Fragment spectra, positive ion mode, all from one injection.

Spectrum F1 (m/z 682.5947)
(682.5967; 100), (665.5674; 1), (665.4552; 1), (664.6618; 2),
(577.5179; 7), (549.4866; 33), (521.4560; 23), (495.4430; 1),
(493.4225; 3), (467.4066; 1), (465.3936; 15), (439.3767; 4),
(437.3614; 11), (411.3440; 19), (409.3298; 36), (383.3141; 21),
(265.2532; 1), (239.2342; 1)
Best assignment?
Level 3: TG 38:1 | C41H76O6 | [M+NH4]+. It comes off at 525 s.
Peak assignments: m/z 682.5967 precursor; m/z 577.5179 C37H69O4+ loss of C4H11NO2; m/z 549.4866 C35H65O4+ loss of C6H15NO2; m/z 521.4560 C33H61O4+ loss of C8H19NO2; m/z 465.3936 C29H53O4+; m/z 439.3767 C27H51O4+; m/z 437.3614 C27H49O4+; m/z 409.3298 C25H45O4+; m/z 383.3141 C23H43O4+

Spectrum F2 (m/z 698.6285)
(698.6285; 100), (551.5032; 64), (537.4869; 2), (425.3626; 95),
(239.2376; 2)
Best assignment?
[M+NH4]+ of TG 39:0, C42H80O6 (rule-based lipid annotation). It comes off at 557 s.
Peak assignments: m/z 698.6285 precursor; m/z 551.5032 C35H67O4+ loss of C7H17NO2; m/z 425.3626 C26H49O4+

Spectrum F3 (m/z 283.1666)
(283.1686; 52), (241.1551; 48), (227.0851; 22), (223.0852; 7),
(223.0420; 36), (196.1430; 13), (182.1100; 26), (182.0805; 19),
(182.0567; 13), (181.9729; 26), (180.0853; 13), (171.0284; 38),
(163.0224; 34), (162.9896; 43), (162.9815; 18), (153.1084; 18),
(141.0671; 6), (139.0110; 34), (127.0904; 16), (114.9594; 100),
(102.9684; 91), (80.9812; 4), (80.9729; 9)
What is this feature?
No annotation. It comes off at 530 s.

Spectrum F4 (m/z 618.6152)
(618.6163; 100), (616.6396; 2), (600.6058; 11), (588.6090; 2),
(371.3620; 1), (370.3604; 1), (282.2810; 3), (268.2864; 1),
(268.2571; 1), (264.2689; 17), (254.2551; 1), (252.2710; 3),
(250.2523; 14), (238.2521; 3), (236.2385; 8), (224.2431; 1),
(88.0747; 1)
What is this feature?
The ion is C41H80NO2+. Confidence 0.99. It comes off at 522 s.
Peak assignments: m/z 618.6163 precursor; m/z 600.6058 C41H78NO+ loss of H2O; m/z 588.6090 C40H78NO+ loss of CH2O; m/z 282.2810 C18H36NO+; m/z 264.2689 C18H34N+; m/z 250.2523 C17H32N+; m/z 238.2521 C16H32N+; m/z 236.2385 C16H30N+

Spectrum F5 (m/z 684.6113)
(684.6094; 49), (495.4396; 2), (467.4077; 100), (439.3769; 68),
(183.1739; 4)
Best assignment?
[M+NH4]+ of TG 38:0, C41H78O6 (rule-based lipid annotation). Sum composition; the individual chains are not resolved. It comes off at 540 s.
Peak assignments: m/z 684.6094 precursor; m/z 467.4077 C29H55O4+; m/z 439.3769 C27H51O4+; m/z 183.1739 C12H23O+

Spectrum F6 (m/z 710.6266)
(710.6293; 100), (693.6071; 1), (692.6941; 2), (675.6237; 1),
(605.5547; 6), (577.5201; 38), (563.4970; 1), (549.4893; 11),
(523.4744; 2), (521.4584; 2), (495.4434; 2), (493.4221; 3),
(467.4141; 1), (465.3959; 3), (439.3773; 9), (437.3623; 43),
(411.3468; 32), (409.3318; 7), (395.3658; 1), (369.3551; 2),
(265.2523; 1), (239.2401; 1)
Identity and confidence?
[M+NH4]+ of TG 40:1, C43H80O6 (rule-based lipid annotation). Sum composition; the individual chains are not resolved. It comes off at 551 s.
Peak assignments: m/z 710.6293 precursor; m/z 577.5201 C37H69O4+ loss of C6H15NO2; m/z 549.4893 C35H65O4+ loss of C8H19NO2; m/z 523.4744 C33H63O4+ loss of C10H21NO2; m/z 521.4584 C33H61O4+ loss of C10H23NO2; m/z 495.4434 C31H59O4+; m/z 465.3959 C29H53O4+; m/z 439.3773 C27H51O4+; m/z 437.3623 C27H49O4+; m/z 411.3468 C25H47O4+; m/z 409.3318 C25H45O4+

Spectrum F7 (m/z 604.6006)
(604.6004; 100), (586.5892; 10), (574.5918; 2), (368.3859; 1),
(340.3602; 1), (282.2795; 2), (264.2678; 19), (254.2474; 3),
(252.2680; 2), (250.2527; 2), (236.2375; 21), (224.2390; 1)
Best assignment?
The ion is C40H78NO2+. Likely class: Sphingolipids. Confidence 0.99. It comes off at 507 s.
Peak assignments: m/z 604.6004 precursor; m/z 574.5918 C39H76NO+ loss of CH2O; m/z 282.2795 C18H36NO+; m/z 264.2678 C18H34N+; m/z 254.2474 C16H32NO+; m/z 252.2680 C17H34N+; m/z 250.2527 C17H32N+; m/z 236.2375 C16H30N+; m/z 224.2390 C15H30N+

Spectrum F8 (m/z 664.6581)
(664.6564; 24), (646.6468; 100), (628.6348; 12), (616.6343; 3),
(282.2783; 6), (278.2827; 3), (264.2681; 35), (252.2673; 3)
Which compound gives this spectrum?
Head-group and chain ions give ceramide: Cer 18:1;O2/25:0, C43H85NO3, [M+H]+. Double-bond positions are not determined. It comes off at 543 s.
Peak assignments: m/z 664.6564 precursor; m/z 646.6468 C43H84NO2+ loss of H2O; m/z 282.2783 C18H36NO+; m/z 264.2681 C18H34N+

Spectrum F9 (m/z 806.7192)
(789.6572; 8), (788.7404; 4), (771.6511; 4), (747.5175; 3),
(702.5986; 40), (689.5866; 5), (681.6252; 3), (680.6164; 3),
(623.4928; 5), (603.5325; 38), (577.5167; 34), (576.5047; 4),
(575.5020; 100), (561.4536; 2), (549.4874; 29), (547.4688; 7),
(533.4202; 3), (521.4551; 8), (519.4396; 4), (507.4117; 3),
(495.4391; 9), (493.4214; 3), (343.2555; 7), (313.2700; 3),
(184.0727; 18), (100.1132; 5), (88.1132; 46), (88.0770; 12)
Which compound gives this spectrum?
The ion is C50H96NO6+. Confidence 0.98. It comes off at 554 s.
Peak assignments: m/z 603.5325 C39H71O4+; m/z 577.5167 C37H69O4+; m/z 575.5020 C37H67O4+; m/z 549.4874 C35H65O4+; m/z 521.4551 C33H61O4+; m/z 495.4391 C31H59O4+; m/z 184.0727 C9H12O4+•

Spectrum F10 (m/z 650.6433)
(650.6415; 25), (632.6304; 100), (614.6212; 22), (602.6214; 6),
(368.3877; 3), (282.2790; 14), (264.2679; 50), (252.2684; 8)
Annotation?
Head-group and chain ions give ceramide: Cer 18:1;O2/24:0, C42H83NO3, [M+H]+. It comes off at 533 s.
Peak assignments: m/z 650.6415 precursor; m/z 614.6212 C42H80NO+ loss of 2 H2O; m/z 602.6214 C41H80NO+ loss of CH4O2; m/z 282.2790 C18H36NO+; m/z 264.2679 C18H34N+; m/z 252.2684 C17H34N+

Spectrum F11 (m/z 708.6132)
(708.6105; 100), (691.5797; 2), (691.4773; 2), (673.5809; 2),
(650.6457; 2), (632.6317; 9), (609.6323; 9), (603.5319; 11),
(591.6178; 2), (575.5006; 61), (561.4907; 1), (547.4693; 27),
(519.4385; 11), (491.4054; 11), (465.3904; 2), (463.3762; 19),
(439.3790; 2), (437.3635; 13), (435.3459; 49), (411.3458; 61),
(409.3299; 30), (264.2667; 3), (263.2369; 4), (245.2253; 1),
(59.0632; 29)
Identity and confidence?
Level 3: TG 40:2 | C43H78O6 | [M+NH4]+. It comes off at 530 s.
Peak assignments: m/z 708.6105 precursor; m/z 603.5319 C39H71O4+ loss of C4H11NO2; m/z 575.5006 C37H67O4+ loss of C6H15NO2; m/z 519.4385 C33H59O4+ loss of C10H23NO2; m/z 463.3762 C29H51O4+; m/z 437.3635 C27H49O4+; m/z 435.3459 C27H47O4+; m/z 411.3458 C25H47O4+; m/z 409.3299 C25H45O4+; m/z 263.2369 C18H31O+

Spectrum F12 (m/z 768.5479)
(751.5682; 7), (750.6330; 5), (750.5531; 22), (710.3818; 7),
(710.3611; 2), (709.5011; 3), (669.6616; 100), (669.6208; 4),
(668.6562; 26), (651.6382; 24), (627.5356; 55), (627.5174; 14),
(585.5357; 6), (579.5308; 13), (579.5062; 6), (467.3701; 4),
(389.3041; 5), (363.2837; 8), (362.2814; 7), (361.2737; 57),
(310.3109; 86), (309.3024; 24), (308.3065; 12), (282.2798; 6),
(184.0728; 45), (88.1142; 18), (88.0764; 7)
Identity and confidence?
Not annotated. It comes off at 519 s.

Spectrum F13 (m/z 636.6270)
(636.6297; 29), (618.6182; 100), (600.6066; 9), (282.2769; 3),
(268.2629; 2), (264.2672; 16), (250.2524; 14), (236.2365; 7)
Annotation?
Ion C41H82NO3+, likely [M+H]+ of C41H81NO3; structure open. Likely class: Sphingolipids. Confidence 0.98. It comes off at 523 s.
Peak assignments: m/z 636.6297 precursor; m/z 618.6182 C41H80NO2+ loss of H2O; m/z 600.6066 C41H78NO+ loss of 2 H2O; m/z 250.2524 C17H32N+; m/z 236.2365 C16H30N+

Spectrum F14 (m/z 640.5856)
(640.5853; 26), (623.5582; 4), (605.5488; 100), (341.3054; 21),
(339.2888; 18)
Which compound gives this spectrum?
Ion C39H78NO5+, likely [M+NH4]+ of C39H74O5; structure open. Likely class: Glycerolipids. Confidence 1.00. It comes off at 507 s.
Peak assignments: m/z 640.5853 precursor; m/z 623.5582 C39H75O5+ loss of NH3; m/z 605.5488 C39H73O4+ loss of H2O + NH3; m/z 341.3054 C21H41O3+; m/z 339.2888 C21H39O3+

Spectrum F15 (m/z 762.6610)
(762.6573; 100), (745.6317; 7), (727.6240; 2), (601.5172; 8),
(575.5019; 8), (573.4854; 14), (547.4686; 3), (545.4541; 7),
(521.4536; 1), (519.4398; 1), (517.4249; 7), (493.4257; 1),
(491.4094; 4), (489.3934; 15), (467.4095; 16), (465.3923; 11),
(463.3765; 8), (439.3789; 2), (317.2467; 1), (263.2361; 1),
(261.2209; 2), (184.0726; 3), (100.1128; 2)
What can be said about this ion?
The ion is C47H88NO6+. Confidence 1.00. It comes off at 558 s.
Peak assignments: m/z 762.6573 precursor; m/z 745.6317 C47H85O6+ loss of NH3; m/z 727.6240 C47H83O5+ loss of H2O + NH3; m/z 601.5172 C39H69O4+ loss of C8H19NO2; m/z 575.5019 C37H67O4+ loss of C10H21NO2; m/z 573.4854 C37H65O4+ loss of C10H23NO2; m/z 545.4541 C35H61O4+; m/z 519.4398 C33H59O4+; m/z 517.4249 C33H57O4+; m/z 493.4257 C31H57O4+; m/z 491.4094 C31H55O4+; m/z 489.3934 C31H53O4+; m/z 467.4095 C29H55O4+; m/z 465.3923 C29H53O4+; m/z 463.3765 C29H51O4+; m/z 439.3789 C27H51O4+; m/z 261.2209 C18H29O+; m/z 184.0726 C9H12O4+•

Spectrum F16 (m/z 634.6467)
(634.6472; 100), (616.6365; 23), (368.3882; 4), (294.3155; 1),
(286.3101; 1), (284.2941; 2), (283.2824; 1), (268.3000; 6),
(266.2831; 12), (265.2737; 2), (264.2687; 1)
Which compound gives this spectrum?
The ion is C42H84NO2+. Confidence 1.00. It comes off at 535 s.
Peak assignments: m/z 634.6472 precursor; m/z 616.6365 C42H82NO+ loss of H2O; m/z 368.3882 C24H50NO+; m/z 286.3101 C18H40NO+; m/z 284.2941 C18H38NO+; m/z 268.3000 C18H38N+; m/z 266.2831 C18H36N+

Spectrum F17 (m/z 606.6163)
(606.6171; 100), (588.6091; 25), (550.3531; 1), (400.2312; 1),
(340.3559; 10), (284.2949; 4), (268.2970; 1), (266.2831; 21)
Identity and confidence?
The ion is C40H80NO2+. Confidence 1.00. It comes off at 515 s.
Peak assignments: m/z 606.6171 precursor; m/z 588.6091 C40H78NO+ loss of H2O; m/z 340.3559 C22H46NO+; m/z 284.2949 C18H38NO+; m/z 266.2831 C18H36N+

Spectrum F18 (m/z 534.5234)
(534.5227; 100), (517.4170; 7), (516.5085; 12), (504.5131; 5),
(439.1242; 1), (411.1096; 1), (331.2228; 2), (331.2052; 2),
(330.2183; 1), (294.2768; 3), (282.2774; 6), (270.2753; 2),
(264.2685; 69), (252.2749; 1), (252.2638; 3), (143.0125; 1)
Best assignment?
Level 3: Cer 18:1;O2/17:0 | C35H69NO3 | [M+H-H2O]+. It comes off at 509 s.
Peak assignments: m/z 534.5227 precursor; m/z 504.5131 C34H66NO+ loss of CH2O; m/z 264.2685 C18H34N+

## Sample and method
Sample origin: Homo sapiens
Material: plasma
Treatment: rest
Clinical group: scleroderma, low risk of PAH
Method: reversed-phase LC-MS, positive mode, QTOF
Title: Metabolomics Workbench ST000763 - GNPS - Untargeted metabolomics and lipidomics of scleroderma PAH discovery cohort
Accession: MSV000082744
